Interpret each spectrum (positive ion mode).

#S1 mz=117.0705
79.0547 / 25
84.0814 / 225
90.1190 / 50
91.0548 / 999 (C7H7+)
92.0579 / 66
101.0391 / 33
102.0466 / 92
105.0704 / 902
106.0735 / 71
115.0547 / 245
117.0703 / 855 (C9H9+ precursor)
Annotation: Precursor ion composition C9H9+; no structure assigned.

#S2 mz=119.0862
70.0655 / 31
91.0549 / 999 (C7H7+)
92.0580 / 74
119.0861 / 296 (C9H11+ precursor)
Annotation: The ion is C9H11+.

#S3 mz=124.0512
69.0455 / 46 (C3H5N2+)
96.0563 / 187 (C4H6N3+)
97.9684 / 7
100.1148 / 8
124.0511 / 999 (C5H6N3O+ precursor)
Annotation: C5H6N3O+; most likely C5H5N3O as [M+H]+. No structure assigned.

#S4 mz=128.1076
98.0968 / 550 (C6H12N+)
103.0550 / 212
105.0702 / 308
107.0858 / 56
115.0550 / 145
116.1076 / 999
117.0697 / 79
119.0859 / 73
121.0652 / 703
Annotation: The ion is C7H14NO+.

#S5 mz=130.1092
60.0566 / 6
71.0610 / 146 (C3H7N2+)
85.0521 / 97
88.0874 / 96 (C3H10N3+)
113.0827 / 77 (C4H9N4+)
130.1093 / 999 (C4H12N5+ precursor)
Annotation: C4H12N5+; most likely C4H11N5 as [M+H]+. No structure assigned. Class: Organonitrogen compounds.

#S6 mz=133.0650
77.0395 / 123 (C6H5+)
79.0552 / 162 (C6H7+)
103.0551 / 145 (C8H7+)
105.0344 / 23
105.0709 / 999 (C8H9+)
106.0744 / 79
133.0659 / 780 (C9H9O+ precursor)
Annotation: The ion is C9H9O+.

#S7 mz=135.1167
93.0708 / 625 (C7H9+)
96.9613 / 75
105.0695 / 889 (C8H9+)
117.0699 / 305
119.0861 / 999 (C9H11+)
125.0958 / 136
131.0853 / 635
135.1174 / 619 (C10H15+ precursor)
Annotation: The ion is C10H15+.

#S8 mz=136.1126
70.0655 / 31
91.0549 / 999 (C7H7+)
92.0580 / 74
119.0861 / 296 (C9H11+)
120.0889 / 27
136.1123 / 89 (C9H14N+ precursor)
Annotation: The ion is C9H14N+. Class: Benzene and substituted derivatives.

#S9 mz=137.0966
55.0185 / 10
67.0548 / 72 (C5H7+)
77.0391 / 13
79.0551 / 19 (C6H7+)
81.0703 / 30 (C6H9+)
91.0548 / 205 (C7H7+)
92.0583 / 16
93.0706 / 146 (C7H9+)
94.0740 / 11
95.0862 / 451 (C7H11+)
96.0891 / 36
109.1016 / 229 (C8H13+)
112.1121 / 16
117.0688 / 12
119.0862 / 370 (C9H11+)
126.1281 / 33
130.0652 / 27
137.0966 / 999 (C9H13O+ precursor)
Annotation: The ion is C9H13O+.

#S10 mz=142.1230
58.0653 / 999 (C3H8N+)
59.0686 / 27
89.0600 / 76
123.0445 / 181
126.9713 / 60
134.0949 / 59
137.0600 / 335
Annotation: C8H16NO+; most likely C8H15NO as [M+H]+. No structure assigned.

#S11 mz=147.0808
81.0703 / 94 (C6H9+)
93.0704 / 188 (C7H9+)
95.0860 / 198
107.0862 / 327
109.0654 / 107 (C7H9O+)
109.1017 / 156
119.0861 / 395 (C9H11+)
121.0651 / 595 (C8H9O+)
121.1017 / 188
123.0810 / 164
125.0607 / 97
131.0861 / 292
133.1015 / 262
135.0808 / 999
137.0961 / 119
145.0656 / 243
145.1013 / 282
147.0808 / 868 (C10H11O+ precursor)
Annotation: The ion is C10H11O+.
Candidates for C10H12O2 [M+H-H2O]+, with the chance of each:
  Thymoquinone, CC1=CC(=O)C(C(C)C)=CC1=O (0.17)
  p-Methoxy coumaryl alcohol, COc1ccc(C=CCO)cc1 (0.08)
  Duroquinone, CC1=C(C)C(=O)C(C)=C(C)C1=O (0.07)
  other (0.68)

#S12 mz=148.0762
77.0393 / 21 (C6H5+)
79.0551 / 32 (C6H7+)
91.0549 / 60 (C7H7+)
93.0706 / 38 (C7H9+)
103.0546 / 48 (C8H7+)
106.0654 / 15 (C7H8N+)
118.0649 / 18 (C8H8N+)
120.0814 / 52 (C8H10N+)
121.0656 / 169 (C8H9O+)
130.0657 / 109 (C9H8N+)
131.0508 / 12
133.0540 / 126
135.0663 / 6
136.0771 / 7
148.0763 / 999 (C9H10NO+ precursor)
Annotation: The ion is C9H10NO+.
